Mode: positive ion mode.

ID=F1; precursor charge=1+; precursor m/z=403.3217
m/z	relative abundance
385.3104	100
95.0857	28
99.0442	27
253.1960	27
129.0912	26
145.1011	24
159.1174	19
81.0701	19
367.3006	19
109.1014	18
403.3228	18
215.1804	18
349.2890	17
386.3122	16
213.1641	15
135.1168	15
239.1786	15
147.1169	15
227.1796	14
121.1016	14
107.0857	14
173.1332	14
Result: Composition C26H43O3+; not identified further. Class: Steroids and steroid derivatives. Estimated probability 1.00. Observed at 3.8 min.
Assigned peaks: 81.0701: C6H9+ | 95.0857: C7H11+ | 99.0442: C5H7O2+ | 107.0857: C8H11+ | 109.1014: C8H13+ | 121.1016: C9H13+ | 129.0912: C7H13O2+ | 135.1168: C10H15+ | 145.1011: C11H13+ | 147.1169: C11H15+ | 159.1174: C12H15+ | 173.1332: C13H17+ | 213.1641: C16H21+ | 215.1804: C16H23+ | 227.1796: C17H23+ | 349.2890: C26H37+ loss of 3 H2O | 367.3006: C26H39O+ loss of 2 H2O | 385.3104: C26H41O2+ loss of H2O | 403.3228: precursor

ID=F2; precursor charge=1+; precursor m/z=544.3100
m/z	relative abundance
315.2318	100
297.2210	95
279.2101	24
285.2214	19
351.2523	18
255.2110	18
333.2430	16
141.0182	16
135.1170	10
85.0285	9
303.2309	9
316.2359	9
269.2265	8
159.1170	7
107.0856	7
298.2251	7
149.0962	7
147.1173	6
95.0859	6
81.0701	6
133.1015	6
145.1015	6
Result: Ion C27H46NO10+, likely [M+NH4]+ of C27H42O10; structure open. Class: Steroids and steroid derivatives. Estimated probability 0.92. Observed at 3.6 min.
Assigned peaks: 81.0701: C6H9+ | 85.0285: C4H5O2+ | 95.0859: C7H11+ | 107.0856: C8H11+ | 133.1015: C10H13+ | 135.1170: C10H15+ | 141.0182: C6H5O4+ | 145.1015: C11H13+ | 147.1173: C11H15+ | 149.0962: C10H13O+ | 159.1170: C12H15+ | 255.2110: C19H27+ | 269.2265: C20H29+ | 279.2101: C21H27+ | 285.2214: C20H29O+ | 297.2210: C21H29O+ | 303.2309: C20H31O2+ | 315.2318: C21H31O2+ | 333.2430: C21H33O3+ | 351.2523: C21H35O4+

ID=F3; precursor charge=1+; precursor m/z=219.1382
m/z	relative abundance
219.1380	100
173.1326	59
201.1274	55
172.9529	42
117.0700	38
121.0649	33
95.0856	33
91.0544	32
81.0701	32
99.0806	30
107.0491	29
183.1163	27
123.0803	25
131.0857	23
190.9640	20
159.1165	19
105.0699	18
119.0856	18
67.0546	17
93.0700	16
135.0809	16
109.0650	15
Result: Composition C14H19O2+; not identified further. Estimated probability 1.00. Observed at 3.6 min.
Assigned peaks: 67.0546: C5H7+ | 81.0701: C6H9+ | 91.0544: C7H7+ | 93.0700: C7H9+ | 95.0856: C7H11+ | 99.0806: C6H11O+ | 105.0699: C8H9+ | 107.0491: C7H7O+ | 109.0650: C7H9O+ | 117.0700: C9H9+ | 119.0856: C9H11+ | 121.0649: C8H9O+ loss of C6H10O | 123.0803: C8H11O+ loss of C6H8O | 131.0857: C10H11+ loss of C4H8O2 | 135.0809: C9H11O+ loss of C5H8O | 159.1165: C12H15+ loss of C2H4O2 | 173.1326: C13H17+ loss of CH2O2 | 183.1163: C14H15+ loss of 2 H2O | 201.1274: C14H17O+ loss of H2O | 219.1380: precursor

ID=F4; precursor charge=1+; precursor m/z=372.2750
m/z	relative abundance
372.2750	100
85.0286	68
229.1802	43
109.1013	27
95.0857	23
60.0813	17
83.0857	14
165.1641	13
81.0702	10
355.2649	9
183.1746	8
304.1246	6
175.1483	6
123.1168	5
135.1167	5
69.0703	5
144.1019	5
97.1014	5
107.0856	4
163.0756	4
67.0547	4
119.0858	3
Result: Lipid: CAR 13:1;O (C20H37NO5, [M+H]+). Observed at 3.6 min.
Assigned peaks: 60.0813: C3H10N+ | 67.0547: C5H7+ | 69.0703: C5H9+ | 81.0702: C6H9+ | 83.0857: C6H11+ | 85.0286: C4H5O2+ | 95.0857: C7H11+ | 97.1014: C7H13+ | 107.0856: C8H11+ | 109.1013: C8H13+ | 119.0858: C9H11+ | 123.1168: C9H15+ | 135.1167: C10H15+ | 144.1019: C7H14NO2+ | 163.0756: C10H11O2+ | 165.1641: C12H21+ | 175.1483: C13H19+ | 183.1746: C12H23O+ | 229.1802: C13H25O3+ | 372.2750: precursor

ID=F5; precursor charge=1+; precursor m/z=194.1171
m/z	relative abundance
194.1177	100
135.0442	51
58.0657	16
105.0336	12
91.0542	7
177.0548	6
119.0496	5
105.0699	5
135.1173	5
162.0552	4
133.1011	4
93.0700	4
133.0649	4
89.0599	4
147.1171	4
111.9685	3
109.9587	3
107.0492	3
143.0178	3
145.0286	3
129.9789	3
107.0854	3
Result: Composition C11H16NO2+; not identified further. Estimated probability 0.98. Observed at 3.7 min.
Assigned peaks: 58.0657: C3H8N+ | 91.0542: C7H7+ | 93.0700: C7H9+ | 105.0336: C7H5O+ loss of C4H11NO | 105.0699: C8H9+ loss of C3H7NO2 | 107.0492: C7H7O+ loss of C4H9NO | 107.0854: C8H11+ loss of C3H5NO2 | 119.0496: C8H7O+ loss of C3H9NO | 133.0649: C9H9O+ loss of C2H7NO | 133.1011: C10H13+ loss of CH3NO2 | 135.0442: C8H7O2+ loss of C3H9N | 135.1173: C10H15+ loss of CHNO2 | 194.1177: precursor

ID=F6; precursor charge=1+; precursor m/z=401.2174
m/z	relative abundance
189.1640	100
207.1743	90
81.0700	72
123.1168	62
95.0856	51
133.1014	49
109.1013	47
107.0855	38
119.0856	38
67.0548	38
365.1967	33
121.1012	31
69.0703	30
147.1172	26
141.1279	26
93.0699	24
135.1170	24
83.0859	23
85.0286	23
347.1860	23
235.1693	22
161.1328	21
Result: Composition C20H33O8+; not identified further. Estimated probability 0.93. Observed at 3.8 min.
Assigned peaks: 67.0548: C5H7+ | 69.0703: C5H9+ | 81.0700: C6H9+ | 83.0859: C6H11+ | 85.0286: C4H5O2+ | 93.0699: C7H9+ | 95.0856: C7H11+ | 107.0855: C8H11+ | 109.1013: C8H13+ | 119.0856: C9H11+ | 121.1012: C9H13+ | 123.1168: C9H15+ | 133.1014: C10H13+ | 135.1170: C10H15+ | 141.1279: C9H17O+ | 147.1172: C11H15+ | 161.1328: C12H17+ | 189.1640: C14H21+ | 207.1743: C14H23O+ | 235.1693: C15H23O2+ | 347.1860: C20H27O5+ loss of 3 H2O | 365.1967: C20H29O6+ loss of 2 H2O

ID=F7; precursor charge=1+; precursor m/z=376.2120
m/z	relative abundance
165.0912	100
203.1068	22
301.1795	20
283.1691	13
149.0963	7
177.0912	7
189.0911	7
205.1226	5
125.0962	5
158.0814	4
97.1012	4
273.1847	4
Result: Composition C21H30NO5+; not identified further. Estimated probability 0.96. Observed at 3.7 min.
Assigned peaks: 97.1012: C7H13+ | 125.0962: C8H13O+ | 149.0963: C10H13O+ | 158.0814: C7H12NO3+ | 165.0912: C10H13O2+ | 177.0912: C11H13O2+ | 189.0911: C12H13O2+ | 203.1068: C13H15O2+ | 205.1226: C13H17O2+ | 273.1847: C18H25O2+ | 283.1691: C19H23O2+ loss of C2H7NO3 | 301.1795: C19H25O3+ loss of C2H5NO2

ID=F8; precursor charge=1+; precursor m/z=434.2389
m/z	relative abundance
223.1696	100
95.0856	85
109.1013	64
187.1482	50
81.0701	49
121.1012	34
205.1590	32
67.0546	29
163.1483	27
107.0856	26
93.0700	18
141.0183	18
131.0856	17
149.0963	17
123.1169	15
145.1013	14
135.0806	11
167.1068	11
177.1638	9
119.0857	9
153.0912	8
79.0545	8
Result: Ion C20H36NO9+, likely [M+NH4]+ of C20H32O9; structure open. Estimated probability 0.98. Observed at 3.6 min.
Assigned peaks: 67.0546: C5H7+ | 79.0545: C6H7+ | 81.0701: C6H9+ | 93.0700: C7H9+ | 95.0856: C7H11+ | 107.0856: C8H11+ | 109.1013: C8H13+ | 119.0857: C9H11+ | 121.1012: C9H13+ | 123.1169: C9H15+ | 131.0856: C10H11+ | 135.0806: C9H11O+ | 141.0183: C6H5O4+ | 145.1013: C11H13+ | 149.0963: C10H13O+ | 153.0912: C9H13O2+ | 163.1483: C12H19+ | 167.1068: C10H15O2+ | 177.1638: C13H21+ | 187.1482: C14H19+ | 205.1590: C14H21O+ | 223.1696: C14H23O2+

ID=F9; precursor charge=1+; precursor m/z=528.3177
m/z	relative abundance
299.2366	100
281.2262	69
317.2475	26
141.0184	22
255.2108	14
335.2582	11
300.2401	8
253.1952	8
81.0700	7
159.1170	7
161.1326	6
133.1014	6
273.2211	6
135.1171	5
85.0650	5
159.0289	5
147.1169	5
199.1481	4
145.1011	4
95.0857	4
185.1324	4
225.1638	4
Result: Ion C27H46NO9+, likely [M+NH4]+ of C27H42O9; structure open. Class: Steroids and steroid derivatives. Estimated probability 0.99. Observed at 3.7 min.
Assigned peaks: 81.0700: C6H9+ | 85.0650: C5H9O+ | 95.0857: C7H11+ | 133.1014: C10H13+ | 135.1171: C10H15+ | 141.0184: C6H5O4+ | 145.1011: C11H13+ | 147.1169: C11H15+ | 159.0289: C6H7O5+ | 159.1170: C12H15+ | 161.1326: C12H17+ | 185.1324: C14H17+ | 199.1481: C15H19+ | 225.1638: C17H21+ | 253.1952: C19H25+ | 255.2108: C19H27+ | 273.2211: C19H29O+ | 281.2262: C21H29+ | 299.2366: C21H31O+ | 317.2475: C21H33O2+ | 335.2582: C21H35O3+

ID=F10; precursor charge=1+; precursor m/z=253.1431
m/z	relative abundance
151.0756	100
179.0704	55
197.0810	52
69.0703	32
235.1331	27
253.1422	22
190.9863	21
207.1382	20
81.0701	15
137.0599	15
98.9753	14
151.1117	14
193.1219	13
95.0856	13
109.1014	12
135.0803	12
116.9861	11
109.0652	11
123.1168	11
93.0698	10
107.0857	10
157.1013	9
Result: Composition C14H21O4+; not identified further. Possibly formed in the source. Estimated probability 1.00. Observed at 3.6 min.
Assigned peaks: 69.0703: C5H9+ | 81.0701: C6H9+ | 93.0698: C7H9+ | 95.0856: C7H11+ | 107.0857: C8H11+ | 109.0652: C7H9O+ | 109.1014: C8H13+ | 123.1168: C9H15+ | 135.0803: C9H11O+ | 137.0599: C8H9O2+ | 151.0756: C9H11O2+ | 151.1117: C10H15O+ | 157.1013: C12H13+ loss of C2H8O4 | 179.0704: C10H11O3+ loss of C4H10O | 193.1219: C12H17O2+ loss of C2H4O2 | 197.0810: C10H13O4+ loss of C4H8 | 207.1382: C13H19O2+ loss of CH2O2 | 235.1331: C14H19O3+ loss of H2O | 253.1422: precursor

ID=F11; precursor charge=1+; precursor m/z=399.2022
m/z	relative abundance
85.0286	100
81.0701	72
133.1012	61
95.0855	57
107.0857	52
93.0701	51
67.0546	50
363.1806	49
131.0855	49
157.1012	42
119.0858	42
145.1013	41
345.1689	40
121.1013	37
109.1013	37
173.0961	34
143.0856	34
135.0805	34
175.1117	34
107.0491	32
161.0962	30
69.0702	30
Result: Ion C20H31O8+, likely [M+H]+ of C20H30O8; structure open. Estimated probability 0.92. Observed at 3.6 min.
Chance of each structure for C20H30O8 [M+H]+: CC1CCC2(O)C3(C)CC(=O)OC2(C1O)C1(O)C2(C)OC2(C(C)C)C(O)C31O 0.08 | Cinncassiol E, CC(C)C12CC3(O)C4(C)C1C1(O)OC(O)(C5(O)C(C)CCC45O)C3(O)C1(C)O2 0.05 | C=C1CCC2(O)C3(C)CC4(O)OC2(C1O)C1(O)C3(O)C(O)C(O)(C(C)C)C41C 0.04 | not listed 0.83
Assigned peaks: 67.0546: C5H7+ | 69.0702: C5H9+ | 81.0701: C6H9+ | 85.0286: C4H5O2+ | 93.0701: C7H9+ | 95.0855: C7H11+ | 107.0491: C7H7O+ | 107.0857: C8H11+ | 109.1013: C8H13+ | 119.0858: C9H11+ | 121.1013: C9H13+ | 131.0855: C10H11+ | 133.1012: C10H13+ | 135.0805: C9H11O+ | 143.0856: C11H11+ | 145.1013: C11H13+ | 157.1012: C12H13+ | 161.0962: C11H13O+ | 173.0961: C12H13O+ | 175.1117: C12H15O+ | 345.1689: C20H25O5+ loss of 3 H2O | 363.1806: C20H27O6+ loss of 2 H2O

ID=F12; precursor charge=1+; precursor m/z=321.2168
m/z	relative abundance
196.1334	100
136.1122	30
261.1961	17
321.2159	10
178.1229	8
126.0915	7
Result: Best ion formula, uncertain: C18H29N2O3+. Estimated probability 0.81. Observed at 3.7 min.
Assigned peaks: 126.0915: C7H12NO+ | 136.1122: C9H14N+ | 178.1229: C11H16NO+ | 196.1334: C11H18NO2+ | 261.1961: C16H25N2O+ loss of C2H4O2 | 321.2159: precursor

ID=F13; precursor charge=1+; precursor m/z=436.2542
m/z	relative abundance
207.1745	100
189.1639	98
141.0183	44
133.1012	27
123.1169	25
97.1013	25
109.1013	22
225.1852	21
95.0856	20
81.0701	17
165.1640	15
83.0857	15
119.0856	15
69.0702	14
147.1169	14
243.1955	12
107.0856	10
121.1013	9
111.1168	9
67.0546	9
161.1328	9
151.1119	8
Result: Ion C20H38NO9+, likely [M+NH4]+ of C20H34O9; structure open. Estimated probability 0.95. Observed at 3.7 min.
Assigned peaks: 67.0546: C5H7+ | 69.0702: C5H9+ | 81.0701: C6H9+ | 83.0857: C6H11+ | 95.0856: C7H11+ | 97.1013: C7H13+ | 107.0856: C8H11+ | 109.1013: C8H13+ | 111.1168: C8H15+ | 119.0856: C9H11+ | 121.1013: C9H13+ | 123.1169: C9H15+ | 133.1012: C10H13+ | 141.0183: C6H5O4+ | 147.1169: C11H15+ | 151.1119: C10H15O+ | 161.1328: C12H17+ | 165.1640: C12H21+ | 189.1639: C14H21+ | 207.1745: C14H23O+ | 225.1852: C14H25O2+ | 243.1955: C14H27O3+

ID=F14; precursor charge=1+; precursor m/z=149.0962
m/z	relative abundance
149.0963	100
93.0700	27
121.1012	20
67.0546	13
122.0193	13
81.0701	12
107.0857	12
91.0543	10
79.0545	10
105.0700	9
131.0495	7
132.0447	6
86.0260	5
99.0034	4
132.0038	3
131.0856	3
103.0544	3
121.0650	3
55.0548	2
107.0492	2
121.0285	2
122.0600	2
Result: Composition C10H13O+; not identified further. Possibly formed in the source. Estimated probability 1.00. Co-elutes with F8, which gives this ion as a fragment: possibly formed in the source. Observed at 3.6 min.
Assigned peaks: 55.0548: C4H7+ loss of C6H6O | 67.0546: C5H7+ loss of C5H6O | 79.0545: C6H7+ loss of C4H6O | 81.0701: C6H9+ loss of C4H4O | 91.0543: C7H7+ loss of C3H6O | 93.0700: C7H9+ loss of C3H4O | 103.0544: C8H7+ loss of C2H6O | 105.0700: C8H9+ loss of C2H4O | 107.0492: C7H7O+ loss of C3H6 | 107.0857: C8H11+ loss of C2H2O | 121.0650: C8H9O+ loss of C2H4 | 121.1012: C9H13+ loss of CO | 131.0856: C10H11+ loss of H2O | 149.0963: precursor

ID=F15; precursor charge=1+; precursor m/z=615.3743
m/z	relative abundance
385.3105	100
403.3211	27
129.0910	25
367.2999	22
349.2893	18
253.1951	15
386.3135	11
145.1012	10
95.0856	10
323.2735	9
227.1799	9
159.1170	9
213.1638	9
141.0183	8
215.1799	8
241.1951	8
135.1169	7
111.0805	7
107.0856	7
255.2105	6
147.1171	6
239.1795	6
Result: Ion C32H55O11+, likely [M+H]+ of C32H54O11; structure open. Estimated probability 0.96. Observed at 3.8 min.
Assigned peaks: 95.0856: C7H11+ | 107.0856: C8H11+ | 111.0805: C7H11O+ | 129.0910: C7H13O2+ | 135.1169: C10H15+ | 141.0183: C6H5O4+ | 145.1012: C11H13+ | 147.1171: C11H15+ | 159.1170: C12H15+ | 213.1638: C16H21+ | 215.1799: C16H23+ | 227.1799: C17H23+ | 239.1795: C18H23+ | 241.1951: C18H25+ | 253.1951: C19H25+ | 255.2105: C19H27+ | 323.2735: C24H35+ | 385.3105: C26H41O2+ | 403.3211: C26H43O3+

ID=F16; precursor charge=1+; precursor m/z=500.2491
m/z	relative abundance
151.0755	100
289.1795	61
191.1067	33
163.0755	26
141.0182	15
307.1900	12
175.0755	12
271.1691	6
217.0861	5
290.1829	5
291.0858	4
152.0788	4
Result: Ion C24H38NO10+, likely [M+NH4]+ of C24H34O10; structure open. Estimated probability 0.99. Observed at 3.7 min.
Assigned peaks: 141.0182: C6H5O4+ | 151.0755: C9H11O2+ | 163.0755: C10H11O2+ | 175.0755: C11H11O2+ | 191.1067: C12H15O2+ | 217.0861: C13H13O3+ | 271.1691: C18H23O2+ | 289.1795: C18H25O3+ | 307.1900: C18H27O4+

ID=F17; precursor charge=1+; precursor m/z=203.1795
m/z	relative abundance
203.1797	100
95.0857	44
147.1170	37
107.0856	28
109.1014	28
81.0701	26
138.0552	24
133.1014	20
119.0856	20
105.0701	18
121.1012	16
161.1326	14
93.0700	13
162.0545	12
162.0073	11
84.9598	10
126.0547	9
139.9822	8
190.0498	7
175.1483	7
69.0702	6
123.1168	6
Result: Composition C15H23+; not identified further. Estimated probability 1.00. Observed at 3.6 min.
Assigned peaks: 69.0702: C5H9+ | 81.0701: C6H9+ | 93.0700: C7H9+ | 95.0857: C7H11+ | 105.0701: C8H9+ loss of C7H14 | 107.0856: C8H11+ loss of C7H12 | 109.1014: C8H13+ loss of C7H10 | 119.0856: C9H11+ loss of C6H12 | 121.1012: C9H13+ loss of C6H10 | 123.1168: C9H15+ loss of C6H8 | 133.1014: C10H13+ loss of C5H10 | 147.1170: C11H15+ loss of C4H8 | 161.1326: C12H17+ loss of C3H6 | 175.1483: C13H19+ loss of C2H4 | 203.1797: precursor

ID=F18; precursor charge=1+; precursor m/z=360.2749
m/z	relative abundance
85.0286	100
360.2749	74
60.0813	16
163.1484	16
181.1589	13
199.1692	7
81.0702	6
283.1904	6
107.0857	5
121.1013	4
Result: acylcarnitine; CAR 12:0;O; C19H37NO5; [M+H]+. Observed at 3.7 min.
Assigned peaks: 60.0813: C3H10N+ | 81.0702: C6H9+ | 85.0286: C4H5O2+ | 107.0857: C8H11+ | 121.1013: C9H13+ | 163.1484: C12H19+ | 181.1589: C12H21O+ | 199.1692: C12H23O2+ | 283.1904: C16H27O4+ loss of C3H11NO | 360.2749: precursor

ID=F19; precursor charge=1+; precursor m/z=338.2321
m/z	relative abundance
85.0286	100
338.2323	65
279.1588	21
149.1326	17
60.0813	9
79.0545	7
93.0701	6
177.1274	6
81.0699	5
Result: [M+H]+ of CAR 12:3, C19H31NO4 (rule-based lipid annotation). Observed at 3.7 min.
Assigned peaks: 60.0813: C3H10N+ | 79.0545: C6H7+ | 81.0699: C6H9+ | 85.0286: C4H5O2+ | 93.0701: C7H9+ | 149.1326: C11H17+ | 177.1274: C12H17O+ | 279.1588: C16H23O4+ loss of C3H9N | 338.2323: precursor

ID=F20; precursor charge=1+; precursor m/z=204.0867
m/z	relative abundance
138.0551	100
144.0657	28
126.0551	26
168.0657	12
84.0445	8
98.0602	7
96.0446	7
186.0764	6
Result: Composition C8H14NO5+; not identified further. Class: Organooxygen compounds. Estimated probability 1.00. Observed at 3.7 min.
Assigned peaks: 84.0445: C4H6NO+ | 96.0446: C5H6NO+ | 98.0602: C5H8NO+ | 126.0551: C6H8NO2+ loss of C2H6O3 | 138.0551: C7H8NO2+ loss of CH6O3 | 144.0657: C6H10NO3+ loss of C2H4O2 | 168.0657: C8H10NO3+ loss of 2 H2O | 186.0764: C8H12NO4+ loss of H2O

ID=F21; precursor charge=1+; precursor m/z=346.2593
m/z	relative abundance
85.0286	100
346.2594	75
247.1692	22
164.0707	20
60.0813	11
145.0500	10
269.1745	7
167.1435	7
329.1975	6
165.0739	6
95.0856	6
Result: CAR 11:0;O, C18H35NO5, [M+H]+; acylcarnitine by its class-specific fragments. The places of the oxygens and of any double bond are not determined. Observed at 3.6 min.
Assigned peaks: 60.0813: C3H10N+ | 85.0286: C4H5O2+ | 95.0856: C7H11+ | 145.0500: C6H9O4+ | 164.0707: C9H10NO2+ | 167.1435: C11H19O+ | 247.1692: C16H23O2+ loss of C2H13NO3 | 269.1745: C15H25O4+ loss of C3H11NO | 346.2594: precursor

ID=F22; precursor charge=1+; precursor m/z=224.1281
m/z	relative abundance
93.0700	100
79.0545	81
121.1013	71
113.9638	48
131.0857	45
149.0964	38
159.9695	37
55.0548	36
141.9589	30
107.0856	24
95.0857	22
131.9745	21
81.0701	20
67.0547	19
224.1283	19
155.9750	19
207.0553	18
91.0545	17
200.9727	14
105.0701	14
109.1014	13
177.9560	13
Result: Composition C12H18NO3+; not identified further. Estimated probability 1.00. Observed at 3.6 min.
Assigned peaks: 55.0548: C4H7+ | 67.0547: C5H7+ | 79.0545: C6H7+ | 81.0701: C6H9+ | 91.0545: C7H7+ | 93.0700: C7H9+ | 95.0857: C7H11+ | 105.0701: C8H9+ | 107.0856: C8H11+ | 109.1014: C8H13+ | 121.1013: C9H13+ | 131.0857: C10H11+ loss of C2H7NO3 | 149.0964: C10H13O+ loss of C2H5NO2 | 224.1283: precursor

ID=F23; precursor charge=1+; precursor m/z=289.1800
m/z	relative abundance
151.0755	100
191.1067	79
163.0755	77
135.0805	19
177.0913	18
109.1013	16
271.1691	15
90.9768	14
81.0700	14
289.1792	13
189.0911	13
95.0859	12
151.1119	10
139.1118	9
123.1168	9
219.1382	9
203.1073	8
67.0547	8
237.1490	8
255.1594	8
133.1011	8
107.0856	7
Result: Composition C18H25O3+; not identified further. Estimated probability 0.99. Observed at 3.7 min.
Assigned peaks: 67.0547: C5H7+ | 81.0700: C6H9+ | 95.0859: C7H11+ | 107.0856: C8H11+ | 109.1013: C8H13+ | 123.1168: C9H15+ | 133.1011: C10H13+ | 135.0805: C9H11O+ | 139.1118: C9H15O+ | 151.0755: C9H11O2+ | 151.1119: C10H15O+ | 163.0755: C10H11O2+ | 177.0913: C11H13O2+ | 189.0911: C12H13O2+ | 191.1067: C12H15O2+ loss of C6H10O | 203.1073: C13H15O2+ loss of C5H10O | 219.1382: C14H19O2+ loss of C4H6O | 237.1490: C14H21O3+ loss of C4H4 | 271.1691: C18H23O2+ loss of H2O | 289.1792: precursor

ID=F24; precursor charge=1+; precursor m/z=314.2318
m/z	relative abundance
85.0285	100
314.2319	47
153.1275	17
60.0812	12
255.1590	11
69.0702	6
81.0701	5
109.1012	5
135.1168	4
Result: acylcarnitine; CAR 10:1; C17H31NO4; [M+H]+. Observed at 3.6 min.
Assigned peaks: 60.0812: C3H10N+ | 69.0702: C5H9+ | 81.0701: C6H9+ | 85.0285: C4H5O2+ | 109.1012: C8H13+ | 135.1168: C10H15+ | 153.1275: C10H17O+ | 255.1590: C14H23O4+ loss of C3H9N | 314.2319: precursor

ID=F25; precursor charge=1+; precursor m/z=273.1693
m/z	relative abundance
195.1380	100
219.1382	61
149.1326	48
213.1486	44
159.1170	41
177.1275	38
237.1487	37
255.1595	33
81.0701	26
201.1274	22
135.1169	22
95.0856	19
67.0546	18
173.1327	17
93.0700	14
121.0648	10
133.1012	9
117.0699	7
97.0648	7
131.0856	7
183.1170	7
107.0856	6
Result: Ion C14H25O5+, likely [M+H]+ of C14H24O5; structure open. Estimated probability 0.88. Observed at 3.6 min.
Chance of each structure for C14H24O5 [M+H]+: 8-[5-(carboxymethyl)oxolan-2-yl]octanoic acid, O=C(O)CCCCCCCC1CCC(CC(=O)O)O1 0.34 | not listed 0.66
Assigned peaks: 67.0546: C5H7+ | 81.0701: C6H9+ | 93.0700: C7H9+ | 95.0856: C7H11+ | 97.0648: C6H9O+ | 107.0856: C8H11+ | 117.0699: C9H9+ | 121.0648: C8H9O+ | 131.0856: C10H11+ | 133.1012: C10H13+ | 135.1169: C10H15+ | 149.1326: C11H17+ | 159.1170: C12H15+ | 173.1327: C13H17+ | 177.1275: C12H17O+ loss of C2H8O4 | 183.1170: C14H15+ loss of H10O5 | 195.1380: C12H19O2+ loss of C2H6O3 | 201.1274: C14H17O+ loss of H8O4 | 213.1486: C12H21O3+ loss of C2H4O2 | 219.1382: C14H19O2+ loss of 3 H2O | 237.1487: C14H21O3+ loss of 2 H2O | 255.1595: C14H23O4+ loss of H2O

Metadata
Source: Homo sapiens
Acquired on: Q Exactive
Preparation in this study: Dry swabs extracted with ethanol-water (9:1) or methanol for urine, with sulfa drug internal standards; reverse-phase C18 LC-MS, positive electrospray, Q Exactive.
Sample metadata: extract: methanol; material: urine; clinical group: healthy; method: C18 positive ESI, Q Exactive
Title: Amerindians UrbanizationGradient
Accession: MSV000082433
